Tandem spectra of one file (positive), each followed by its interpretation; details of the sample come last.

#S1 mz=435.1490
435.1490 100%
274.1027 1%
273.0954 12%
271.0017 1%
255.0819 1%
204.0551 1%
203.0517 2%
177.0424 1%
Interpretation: C16H28NaO12+; most likely C16H28O12 as [M+Na]+. No structure assigned. Elutes at 1.9 min.

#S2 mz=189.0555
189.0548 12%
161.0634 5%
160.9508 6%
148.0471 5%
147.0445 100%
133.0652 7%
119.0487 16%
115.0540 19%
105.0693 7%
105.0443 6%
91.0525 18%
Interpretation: Composition C11H9O3+; not identified further. Elutes at 2.4 min.
Candidates for C11H8O3 [M+H]+, with the chance of each: 3,4-dihydrofuro[2,3-h]chromen-2-one, O=C1CCc2ccc3occc3c2O1, p=0.25; not listed, p=0.75

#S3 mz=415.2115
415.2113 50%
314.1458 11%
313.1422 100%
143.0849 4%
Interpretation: C22H32NaO6+; most likely C22H32O6 as [M+Na]+. No structure assigned. Elutes at 3.9 min.
Candidates for C22H32O6 [M+Na]+, with the chance of each: C=C1C(=O)OC2CC(C)=C(C(C)CCCOC(C)=O)C(OC(=O)C(C)CC)C12 (in silico), p=0.06; C=C1C(=O)OC2CC(C)=C(C(C)CCCOC(C)=O)C(OC(=O)CC(C)C)C12 (in silico), p=0.05; not listed, p=0.89

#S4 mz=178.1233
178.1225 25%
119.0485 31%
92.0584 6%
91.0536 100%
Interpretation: Composition C11H16NO+; not identified further. Elutes at 7.8 min.
Candidates for C11H16NO [M]+, with the chance of each: (2-formylphenyl)methyl-trimethylazanium, C[N+](C)(C)Cc1ccccc1C=O, p=0.21; (4-formylphenyl)methyl-trimethylazanium, C[N+](C)(C)Cc1ccc(C=O)cc1, p=0.21; trimethyl-(2-oxo-1-phenylethyl)azanium, C[N+](C)(C)C(C=O)c1ccccc1, p=0.05; trimethyl(phenacyl)azanium, C[N+](C)(C)CC(=O)c1ccccc1, p=0.05; not listed, p=0.48

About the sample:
Instrument: Maxis II HD Bruker q-TOF
Preparation in this study: Pooled natural product standards from 96-well plates; single LC method for both polarities; Maxis II HD Bruker q-TOF, positive ESI, data-dependent MS/MS.
Run type: standard
Dataset: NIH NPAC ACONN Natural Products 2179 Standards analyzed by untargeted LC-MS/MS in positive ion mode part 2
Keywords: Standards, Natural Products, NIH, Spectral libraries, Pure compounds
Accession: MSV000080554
